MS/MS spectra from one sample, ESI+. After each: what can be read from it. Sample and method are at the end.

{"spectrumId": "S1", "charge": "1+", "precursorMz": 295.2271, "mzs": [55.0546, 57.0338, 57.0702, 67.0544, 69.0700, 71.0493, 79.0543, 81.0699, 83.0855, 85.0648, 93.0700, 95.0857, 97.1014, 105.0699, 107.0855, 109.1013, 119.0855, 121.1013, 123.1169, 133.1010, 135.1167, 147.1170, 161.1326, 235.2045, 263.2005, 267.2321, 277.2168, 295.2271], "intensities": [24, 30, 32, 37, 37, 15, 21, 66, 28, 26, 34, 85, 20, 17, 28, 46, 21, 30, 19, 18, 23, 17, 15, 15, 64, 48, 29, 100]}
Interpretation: The ion is C18H31O3+. Confidence 1.00. Elutes at 6.1 min.
Peak assignments: 295.2271 C18H31O3+ precursor | 277.2168 C18H29O2+ loss of H2O | 267.2321 C17H31O2+ loss of CO | 263.2005 C17H27O2+ loss of CH4O | 161.1326 C12H17+ | 147.1170 C11H15+ | 135.1167 C10H15+ | 133.1010 C10H13+ | 123.1169 C9H15+ | 121.1013 C9H13+ | 119.0855 C9H11+ | 109.1013 C8H13+ | 107.0855 C8H11+ | 105.0699 C8H9+ | 97.1014 C7H13+ | 95.0857 C7H11+ | 93.0700 C7H9+ | 85.0648 C5H9O+ | 83.0855 C6H11+ | 81.0699 C6H9+ | 79.0543 C6H7+ | 71.0493 C4H7O+ | 69.0700 C5H9+ | 67.0544 C5H7+ | 57.0702 C4H9+ | 57.0338 C3H5O+ | 55.0546 C4H7+

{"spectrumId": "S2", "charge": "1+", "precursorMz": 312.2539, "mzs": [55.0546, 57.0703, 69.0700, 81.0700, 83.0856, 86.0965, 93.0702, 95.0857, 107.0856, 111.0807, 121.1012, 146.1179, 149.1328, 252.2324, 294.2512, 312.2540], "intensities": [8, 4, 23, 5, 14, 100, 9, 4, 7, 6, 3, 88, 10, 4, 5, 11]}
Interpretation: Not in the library, but it fragments like FA 11:1 amide of leucine offset by +14.0157 = +CH2. 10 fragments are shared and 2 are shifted. So [M+H]+ of C18H33NO3. Likely change: one more CH2 (methylated form or homolog). The scaffold is a hypothesis. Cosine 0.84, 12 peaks. Elutes at 6.1 min.
Peak assignments: 312.2540 C18H34NO3+ precursor | 149.1328 C11H17+ | 146.1179 C7H16NO2+ | 121.1012 C9H13+ | 111.0807 C7H11O+ | 107.0856 C8H11+ | 95.0857 C7H11+ | 93.0702 C7H9+ | 86.0965 C5H12N+ | 83.0856 C6H11+ | 81.0700 C6H9+

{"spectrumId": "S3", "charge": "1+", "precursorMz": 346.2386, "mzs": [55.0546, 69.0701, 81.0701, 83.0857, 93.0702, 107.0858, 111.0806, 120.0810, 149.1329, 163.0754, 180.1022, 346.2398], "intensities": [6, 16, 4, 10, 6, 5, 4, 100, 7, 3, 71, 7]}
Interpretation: The ion is C21H32NO3+. Confidence 0.99. Elutes at 6.2 min.
Peak assignments: 346.2398 C21H32NO3+ precursor | 180.1022 C10H14NO2+ | 149.1329 C11H17+ | 120.0810 C8H10N+ | 111.0806 C7H11O+ | 107.0858 C8H11+ | 93.0702 C7H9+ | 83.0857 C6H11+ | 81.0701 C6H9+ | 69.0701 C5H9+ | 55.0546 C4H7+

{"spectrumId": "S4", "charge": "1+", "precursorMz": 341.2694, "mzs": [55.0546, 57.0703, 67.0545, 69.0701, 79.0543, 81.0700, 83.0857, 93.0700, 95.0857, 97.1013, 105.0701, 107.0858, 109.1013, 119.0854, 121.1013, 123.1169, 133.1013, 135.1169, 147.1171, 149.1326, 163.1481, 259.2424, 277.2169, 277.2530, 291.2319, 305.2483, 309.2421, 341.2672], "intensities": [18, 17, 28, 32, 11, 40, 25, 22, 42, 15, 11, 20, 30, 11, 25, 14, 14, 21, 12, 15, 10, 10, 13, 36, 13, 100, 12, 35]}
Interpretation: The ion is C20H37O4+. Confidence 1.00. Elutes at 6.2 min.
Peak assignments: 341.2672 C20H37O4+ precursor | 309.2421 C19H33O3+ loss of CH4O | 305.2483 C20H33O2+ loss of 2 H2O | 291.2319 C19H31O2+ loss of CH6O2 | 277.2530 C19H33O+ loss of CH2O2 + H2O | 277.2169 C18H29O2+ loss of C2H8O2 | 259.2424 C19H31+ loss of CH6O4 | 163.1481 C12H19+ | 149.1326 C11H17+ | 147.1171 C11H15+ | 135.1169 C10H15+ | 133.1013 C10H13+ | 123.1169 C9H15+ | 121.1013 C9H13+ | 119.0854 C9H11+ | 109.1013 C8H13+ | 107.0858 C8H11+ | 105.0701 C8H9+ | 97.1013 C7H13+ | 95.0857 C7H11+ | 93.0700 C7H9+ | 83.0857 C6H11+ | 81.0700 C6H9+ | 79.0543 C6H7+ | 69.0701 C5H9+ | 67.0545 C5H7+ | 57.0703 C4H9+ | 55.0546 C4H7+

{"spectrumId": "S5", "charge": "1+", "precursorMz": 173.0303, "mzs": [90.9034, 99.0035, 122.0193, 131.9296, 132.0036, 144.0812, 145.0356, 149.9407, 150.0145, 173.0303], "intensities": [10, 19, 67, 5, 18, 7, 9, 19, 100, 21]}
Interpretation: No annotation. Elutes at 6.2 min.

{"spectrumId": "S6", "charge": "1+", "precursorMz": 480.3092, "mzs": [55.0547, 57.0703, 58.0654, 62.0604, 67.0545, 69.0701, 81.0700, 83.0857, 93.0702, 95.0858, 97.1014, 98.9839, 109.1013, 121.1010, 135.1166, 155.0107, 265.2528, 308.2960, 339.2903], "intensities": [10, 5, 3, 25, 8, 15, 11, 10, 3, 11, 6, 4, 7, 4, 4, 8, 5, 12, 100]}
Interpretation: Fragments are those of a lysophosphatidylethanolamine. Mass fits LPE 18:1, C23H46NO7P, as [M+H]+. Elutes at 6.3 min.
Peak assignments: 339.2903 C21H39O3+ | 308.2960 C20H38NO+ | 265.2528 C18H33O+ | 155.0107 C3H8O5P+ | 135.1166 C10H15+ | 109.1013 C8H13+ | 97.1014 C7H13+ | 95.0858 C7H11+ | 83.0857 C6H11+ | 81.0700 C6H9+ | 69.0701 C5H9+ | 67.0545 C5H7+ | 62.0604 C2H8NO+ | 57.0703 C4H9+ | 55.0547 C4H7+

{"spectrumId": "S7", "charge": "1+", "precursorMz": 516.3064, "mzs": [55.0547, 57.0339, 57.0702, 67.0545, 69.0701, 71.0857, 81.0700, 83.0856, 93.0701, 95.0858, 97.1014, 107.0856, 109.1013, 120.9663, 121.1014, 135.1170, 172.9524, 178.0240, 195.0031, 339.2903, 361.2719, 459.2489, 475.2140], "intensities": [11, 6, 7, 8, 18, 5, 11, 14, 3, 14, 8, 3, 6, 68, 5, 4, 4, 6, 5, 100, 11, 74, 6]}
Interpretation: Lipid LPE 19:1 (C24H48NO7P, [M+Na]+); chains and positions are not fixed. Confidence 0.93. Elutes at 6.3 min.
Peak assignments: 459.2489 C21H41NaO7P+ loss of C3H7N | 361.2719 C21H38NaO3+ | 339.2903 C21H39O3+ | 195.0031 C3H9NaO6P+ | 178.0240 C3H10NNaO4P+ | 121.1014 C9H13+ | 109.1013 C8H13+ | 97.1014 C7H13+ | 95.0858 C7H11+ | 83.0856 C6H11+ | 81.0700 C6H9+ | 71.0857 C5H11+ | 69.0701 C5H9+ | 67.0545 C5H7+ | 57.0702 C4H9+ | 57.0339 C3H5O+ | 55.0547 C4H7+

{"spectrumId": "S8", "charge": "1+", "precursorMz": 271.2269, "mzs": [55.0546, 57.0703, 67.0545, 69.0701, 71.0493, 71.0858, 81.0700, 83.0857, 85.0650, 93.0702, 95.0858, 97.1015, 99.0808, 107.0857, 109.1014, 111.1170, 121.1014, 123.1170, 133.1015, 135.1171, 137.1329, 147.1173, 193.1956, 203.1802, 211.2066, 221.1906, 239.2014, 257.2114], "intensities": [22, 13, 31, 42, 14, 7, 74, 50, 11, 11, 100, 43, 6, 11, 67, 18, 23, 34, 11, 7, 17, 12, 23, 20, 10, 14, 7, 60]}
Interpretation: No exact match. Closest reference: FA 18:1;O2 ([M+H-H2O]+ 297.2424), shifted by -26.0157 (-C2H2). (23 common, 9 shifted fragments) That gives C16H31O3+. The formula is firmer than the structure. Elutes at 6.3 min.
Peak assignments: 147.1173 C11H15+ | 137.1329 C10H17+ | 135.1171 C10H15+ | 133.1015 C10H13+ | 123.1170 C9H15+ | 121.1014 C9H13+ | 111.1170 C8H15+ | 109.1014 C8H13+ | 107.0857 C8H11+ | 99.0808 C6H11O+ | 97.1015 C7H13+ | 95.0858 C7H11+ | 93.0702 C7H9+ | 85.0650 C5H9O+ | 83.0857 C6H11+ | 81.0700 C6H9+ | 71.0858 C5H11+ | 71.0493 C4H7O+ | 69.0701 C5H9+ | 67.0545 C5H7+ | 57.0703 C4H9+ | 55.0546 C4H7+

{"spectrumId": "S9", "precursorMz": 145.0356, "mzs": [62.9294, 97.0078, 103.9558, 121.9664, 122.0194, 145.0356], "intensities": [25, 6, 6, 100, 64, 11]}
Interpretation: Not annotated. Elutes at 6.4 min.

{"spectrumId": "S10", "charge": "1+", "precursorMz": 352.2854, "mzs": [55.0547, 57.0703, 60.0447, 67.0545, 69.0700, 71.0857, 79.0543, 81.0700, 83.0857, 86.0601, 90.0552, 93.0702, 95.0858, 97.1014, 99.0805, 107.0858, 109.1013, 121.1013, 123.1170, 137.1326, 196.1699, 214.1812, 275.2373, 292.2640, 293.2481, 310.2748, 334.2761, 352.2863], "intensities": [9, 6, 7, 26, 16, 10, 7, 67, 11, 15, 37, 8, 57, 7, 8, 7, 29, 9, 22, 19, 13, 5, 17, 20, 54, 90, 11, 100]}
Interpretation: The ion is C21H38NO3+. Confidence 1.00. Elutes at 6.4 min.
Peak assignments: 352.2863 C21H38NO3+ precursor | 310.2748 C19H36NO2+ loss of C2H2O | 293.2481 C19H33O2+ loss of C2H5NO | 292.2640 C19H34NO+ loss of C2H4O2 | 275.2373 C19H31O+ loss of C2H7NO2 | 214.1812 C12H24NO2+ | 196.1699 C12H22NO+ | 137.1326 C10H17+ | 123.1170 C9H15+ | 121.1013 C9H13+ | 109.1013 C8H13+ | 107.0858 C8H11+ | 99.0805 C6H11O+ | 97.1014 C7H13+ | 95.0858 C7H11+ | 93.0702 C7H9+ | 90.0552 C3H8NO2+ | 86.0601 C4H8NO+ | 83.0857 C6H11+ | 81.0700 C6H9+ | 79.0543 C6H7+ | 71.0857 C5H11+ | 69.0700 C5H9+ | 67.0545 C5H7+ | 60.0447 C2H6NO+ | 57.0703 C4H9+ | 55.0547 C4H7+

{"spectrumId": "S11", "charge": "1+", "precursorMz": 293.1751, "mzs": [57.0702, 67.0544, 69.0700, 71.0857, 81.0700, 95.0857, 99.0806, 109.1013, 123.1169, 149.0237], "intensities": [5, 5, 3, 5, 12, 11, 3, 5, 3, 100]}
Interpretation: Likely formula C17H24O4 ([M+H]+, ion C17H25O4+). Confidence 0.99. Elutes at 6.4 min.
Peak assignments: 149.0237 C8H5O3+ | 109.1013 C8H13+ | 95.0857 C7H11+ | 81.0700 C6H9+ | 71.0857 C5H11+ | 67.0544 C5H7+ | 57.0702 C4H9+

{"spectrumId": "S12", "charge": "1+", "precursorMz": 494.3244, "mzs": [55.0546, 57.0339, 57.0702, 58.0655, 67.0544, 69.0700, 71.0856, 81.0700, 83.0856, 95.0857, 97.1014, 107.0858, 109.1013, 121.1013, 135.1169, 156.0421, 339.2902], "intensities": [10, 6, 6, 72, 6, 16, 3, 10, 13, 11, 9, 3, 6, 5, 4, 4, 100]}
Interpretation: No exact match. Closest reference: LPE 18:1 ([M+H]+ 480.3085), shifted by +14.0157 (+CH2). (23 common, 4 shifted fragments) Formula C24H48NO7P, [M+H]+. The scaffold is a hypothesis. Elutes at 6.4 min.
Peak assignments: 339.2902 C21H39O3+ | 156.0421 C3H11NO4P+ | 135.1169 C10H15+ | 121.1013 C9H13+ | 109.1013 C8H13+ | 107.0858 C8H11+ | 97.1014 C7H13+ | 95.0857 C7H11+ | 83.0856 C6H11+ | 81.0700 C6H9+ | 71.0856 C5H11+ | 69.0700 C5H9+ | 67.0544 C5H7+ | 57.0702 C4H9+ | 57.0339 C3H5O+ | 55.0546 C4H7+

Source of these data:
Source given for the study: community of bacterial strains
Mass spectrometer: Q Exactive Plus
Setting: sponge inner cup
Material: bacterial culture ethyl acetate extract
Method: Q Exactive Plus, C18, positive mode
Extract: ethyl acetate
Medium: marine broth
Study: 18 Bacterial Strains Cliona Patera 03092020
